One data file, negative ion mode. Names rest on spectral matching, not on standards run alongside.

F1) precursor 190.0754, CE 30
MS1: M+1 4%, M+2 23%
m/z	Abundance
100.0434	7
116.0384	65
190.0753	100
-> No confident match or formula. RT = 3.0 min

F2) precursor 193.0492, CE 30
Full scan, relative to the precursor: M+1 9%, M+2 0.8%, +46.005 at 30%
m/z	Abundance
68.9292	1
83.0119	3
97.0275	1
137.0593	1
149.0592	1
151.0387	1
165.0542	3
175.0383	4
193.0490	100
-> Ion C10H9O4-, likely [M-H]- of C10H10O4; structure open. RT = 2.6 min.
Peak assignments: 83.0119: C4H3O2-; 97.0275: C5H5O2- loss of C5H4O2; 137.0593: C8H9O2- loss of C2O2; 149.0592: C9H9O2- loss of CO2; 151.0387: C8H7O3- loss of C2H2O; 165.0542: C9H9O3- loss of CO; 175.0383: C10H7O3- loss of H2O; 193.0490: C10H9O4- precursor

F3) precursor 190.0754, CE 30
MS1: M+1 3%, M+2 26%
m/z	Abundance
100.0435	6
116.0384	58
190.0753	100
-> Unassigned. RT = 2.9 min

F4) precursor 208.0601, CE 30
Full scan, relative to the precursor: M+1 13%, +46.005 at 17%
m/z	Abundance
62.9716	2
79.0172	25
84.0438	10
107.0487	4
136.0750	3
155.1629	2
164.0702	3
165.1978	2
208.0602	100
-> Ion formula probably C10H10NO4-. RT = 2.9 min.
Peak assignments: 79.0172: C5H3O-; 84.0438: C4H6NO-; 107.0487: C7H7O-; 136.0750: C8H10NO- loss of C2O3; 164.0702: C9H10NO2- loss of CO2; 208.0602: C10H10NO4- precursor
Chance of each structure for C10H11NO4 [M-H]-: CN1CC23C=CC(O2)C(C(=O)O)C3C1=O: 0.12; 1-(furan-2-ylmethyl)-5-oxopyrrolidine-2-carboxylic acid, O=C(O)C1CCC(=O)N1Cc1ccco1: 0.08; other: 0.80

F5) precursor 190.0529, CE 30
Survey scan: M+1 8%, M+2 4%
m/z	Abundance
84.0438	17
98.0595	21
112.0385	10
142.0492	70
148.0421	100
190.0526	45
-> Neutral formula C7H13NO3S ([M-H]-); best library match N-acetyl-dl-methionine, SMILES CSCCC(NC(C)=O)C(=O)O. RT = 3.2 min.
Peak assignments: 84.0438: C4H6NO-; 98.0595: C5H8NO- loss of C2H4O2S; 112.0385: C5H6NO2- loss of C2H6OS; 142.0492: C6H8NO3- loss of CH4S; 148.0421: C5H10NO2S- loss of C2H2O; 190.0526: C7H12NO3S- precursor

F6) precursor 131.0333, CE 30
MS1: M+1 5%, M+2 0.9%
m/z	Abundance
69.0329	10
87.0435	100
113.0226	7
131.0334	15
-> Composition C5H7O4-; not identified further. RT = 2.9 min.
Peak assignments: 69.0329: C4H5O- loss of CH2O3; 87.0435: C4H7O2- loss of CO2; 113.0226: C5H5O3- loss of H2O; 131.0334: C5H7O4- precursor

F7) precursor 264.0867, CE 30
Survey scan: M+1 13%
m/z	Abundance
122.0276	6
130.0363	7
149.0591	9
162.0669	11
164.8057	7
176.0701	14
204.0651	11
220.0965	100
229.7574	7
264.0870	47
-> Composition C13H14NO5-; not identified further. RT = 3.3 min.
Peak assignments: 149.0591: C9H9O2-; 176.0701: C10H10NO2- loss of C3H4O3; 204.0651: C11H10NO3- loss of C2H4O2; 220.0965: C12H14NO3- loss of CO2; 264.0870: C13H14NO5- precursor

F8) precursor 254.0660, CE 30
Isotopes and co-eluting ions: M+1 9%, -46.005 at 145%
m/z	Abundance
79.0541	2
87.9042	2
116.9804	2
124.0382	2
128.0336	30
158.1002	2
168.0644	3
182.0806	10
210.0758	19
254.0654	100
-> Composition C11H12NO6-; not identified further. Likely class: Carboxylic acids and derivatives. RT = 3.0 min.
Peak assignments: 79.0541: C6H7-; 116.9804: C3HO5-; 124.0382: C6H6NO2-; 128.0336: C5H6NO3-; 168.0644: C8H10NO3- loss of C3H2O3; 182.0806: C9H12NO3- loss of C2O3; 210.0758: C10H12NO4- loss of CO2; 254.0654: C11H12NO6- precursor

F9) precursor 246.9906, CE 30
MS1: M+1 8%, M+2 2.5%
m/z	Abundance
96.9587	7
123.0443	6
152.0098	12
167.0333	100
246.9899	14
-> Putatively vanillic acid sulfateacid lactone (C8H8O7S, [M-H]-): COc1cc(C(=O)O)ccc1OS(=O)(=O)O. RT = 2.7 min.
Peak assignments: 96.9587: HO4S- hydrogen sulfate; 123.0443: C7H7O2-; 167.0333: C8H7O4- (piece *Oc1ccc(C(=O)O)cc1OC); 246.9899: C8H7O7S- precursor

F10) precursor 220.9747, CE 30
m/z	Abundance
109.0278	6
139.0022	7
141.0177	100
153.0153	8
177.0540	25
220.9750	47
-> Ion C6H5O7S-, likely [M-H]- of C6H6O7S; structure open. RT = 2.9 min.
Peak assignments: 141.0177: C6H5O4- loss of SO3; 220.9750: C6H5O7S- precursor
Chance of each structure for C6H6O7S [M-H]-: O=S(=O)(O)Oc1cc(O)c(O)c(O)c1 (in silico): 0.04; O=S(=O)(O)Oc1ccc(O)c(O)c1O (in silico): 0.04; (2,4,6-trihydroxyphenyl) hydrogen sulfate, O=S(=O)(O)Oc1c(O)cc(O)cc1O (in silico): 0.03; other: 0.89

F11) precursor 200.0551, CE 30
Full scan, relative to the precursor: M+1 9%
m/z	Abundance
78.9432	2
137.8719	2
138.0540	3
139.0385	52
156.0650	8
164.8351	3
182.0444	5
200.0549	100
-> Ion C8H10NO5-, likely [M-H]- of C8H11NO5; structure open. RT = 2.9 min.
Peak assignments: 138.0540: C7H8NO2- loss of CH2O3; 139.0385: C7H7O3- loss of CH3NO2; 156.0650: C7H10NO3- loss of CO2; 182.0444: C8H8NO4- loss of H2O; 200.0549: C8H10NO5- precursor

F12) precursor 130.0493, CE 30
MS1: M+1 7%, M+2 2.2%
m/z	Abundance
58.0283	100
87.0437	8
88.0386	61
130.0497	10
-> Ion C5H8NO3-, likely [M-H]- of C5H9NO3; structure open. Likely class: Carboxylic acids and derivatives. RT = 2.9 min.
Peak assignments: 58.0283: C2H4NO- loss of C3H4O2; 87.0437: C4H7O2- loss of HNCO; 88.0386: C3H6NO2- loss of C2H2O; 130.0497: C5H8NO3- precursor
Chance of each structure for C5H9NO3 [M-H]-: N-acetylalanine, CC(=O)NC(C)C(=O)O: 0.50; N-Acetyl-beta-alanine, CC(=O)NCCC(=O)O: 0.17; other: 0.33

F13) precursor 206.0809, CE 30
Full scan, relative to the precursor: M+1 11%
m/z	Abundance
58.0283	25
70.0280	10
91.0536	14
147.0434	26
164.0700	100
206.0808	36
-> N-acetylphenylalanine, C11H13NO3, [M-H]-, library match (level 2). SMILES CC(=O)NC(Cc1ccccc1)C(=O)O. RT = 2.6 min.
Peak assignments: 58.0283: C2H4NO-; 70.0280: C3H4NO-; 91.0536: C7H7- (piece *Cc1ccccc1); 147.0434: C9H7O2- (piece *C(Cc1ccccc1)C(=O)O); 164.0700: C9H10NO2- loss of C2H2O; 206.0808: C11H12NO3- precursor

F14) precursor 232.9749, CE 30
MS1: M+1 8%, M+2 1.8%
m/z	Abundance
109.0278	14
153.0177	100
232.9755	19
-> Ion C7H5O7S-, likely [M-H]- of C7H6O7S; structure open. RT = 2.8 min.
Peak assignments: 109.0278: C6H5O2-; 153.0177: C7H5O4- loss of SO3; 232.9755: C7H5O7S- precursor
Chance of each structure for C7H6O7S [M-H]-: 3,5-Dihydroxybenzoic acid sulfate, O=C(O)c1cc(O)cc(OS(=O)(=O)O)c1: 0.15; other: 0.85

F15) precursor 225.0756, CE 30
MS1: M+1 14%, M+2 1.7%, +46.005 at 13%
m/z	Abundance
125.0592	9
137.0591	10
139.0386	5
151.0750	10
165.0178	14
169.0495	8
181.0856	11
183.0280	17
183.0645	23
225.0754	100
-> Ion C11H13O5-, likely [M-H]- of C11H14O5; structure open. RT = 3.0 min.
Peak assignments: 125.0592: C7H9O2-; 137.0591: C8H9O2- loss of C3H4O3; 139.0386: C7H7O3- loss of C4H6O2; 151.0750: C9H11O2- loss of C2H2O3; 165.0178: C8H5O4- loss of C3H8O; 169.0495: C8H9O4- loss of C3H4O; 181.0856: C10H13O3- loss of CO2; 183.0280: C8H7O5- loss of C3H6; 183.0645: C9H11O4- loss of C2H2O; 225.0754: C11H13O5- precursor

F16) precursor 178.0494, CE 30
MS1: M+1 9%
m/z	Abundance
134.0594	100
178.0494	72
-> Ion C9H8NO3-, likely [M-H]- of C9H9NO3; structure open. RT = 3.1 min.
Peak assignments: 134.0594: C8H8NO- loss of CO2; 178.0494: C9H8NO3- precursor
Chance of each structure for C9H9NO3 [M-H]-: Hippuric acid, O=C(O)CNC(=O)c1ccccc1: 0.14; 4-Acetamidobenzoic acid, CC(=O)Nc1ccc(C(=O)O)cc1: 0.10; other: 0.76

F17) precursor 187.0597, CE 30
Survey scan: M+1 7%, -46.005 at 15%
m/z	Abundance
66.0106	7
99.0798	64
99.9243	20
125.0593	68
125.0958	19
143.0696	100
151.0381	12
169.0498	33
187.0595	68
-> Composition C8H11O5-; not identified further. RT = 2.8 min.
Peak assignments: 99.0798: C6H11O- loss of C2O4; 125.0593: C7H9O2- loss of CH2O3; 143.0696: C7H11O3- loss of CO2; 151.0381: C8H7O3- loss of 2 H2O; 169.0498: C8H9O4- loss of H2O; 187.0595: C8H11O5- precursor

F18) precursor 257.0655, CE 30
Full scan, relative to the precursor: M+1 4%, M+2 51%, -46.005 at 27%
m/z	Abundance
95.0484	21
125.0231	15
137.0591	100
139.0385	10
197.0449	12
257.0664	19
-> Composition C11H13O7-; not identified further. RT = 2.9 min.
Peak assignments: 95.0484: C6H7O-; 125.0231: C6H5O3-; 137.0591: C8H9O2-; 139.0385: C7H7O3-; 197.0449: C9H9O5- loss of C2H4O2; 257.0664: C11H13O7- precursor

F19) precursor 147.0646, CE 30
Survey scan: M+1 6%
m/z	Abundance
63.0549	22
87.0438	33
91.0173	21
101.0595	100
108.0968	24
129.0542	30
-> Ion formula probably C6H11O4-. RT = 2.6 min.
Peak assignments: 87.0438: C4H7O2- loss of C2H4O2; 101.0595: C5H9O2- loss of CH2O2; 129.0542: C6H9O3- loss of H2O

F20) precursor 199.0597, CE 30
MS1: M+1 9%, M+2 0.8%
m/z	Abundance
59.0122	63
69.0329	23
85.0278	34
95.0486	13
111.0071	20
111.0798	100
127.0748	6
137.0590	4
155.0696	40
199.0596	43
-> Ion formula probably C9H11O5-. RT = 2.6 min.
Peak assignments: 59.0122: C2H3O2-; 69.0329: C4H5O-; 85.0278: C4H5O2-; 95.0486: C6H7O-; 111.0071: C5H3O3- loss of C4H8O2; 111.0798: C7H11O- loss of C2O4; 127.0748: C7H11O2- loss of C2O3; 137.0590: C8H9O2- loss of CH2O3; 155.0696: C8H11O3- loss of CO2; 199.0596: C9H11O5- precursor

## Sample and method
Mass spectrometer: Thermo Q Exactive Plus Orbitrap
Preparation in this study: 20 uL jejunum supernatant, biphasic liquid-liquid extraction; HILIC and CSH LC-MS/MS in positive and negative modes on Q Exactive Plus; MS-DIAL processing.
Sample: method: HILIC, negative mode; run type: pooled QC; material: Jejunum
Study: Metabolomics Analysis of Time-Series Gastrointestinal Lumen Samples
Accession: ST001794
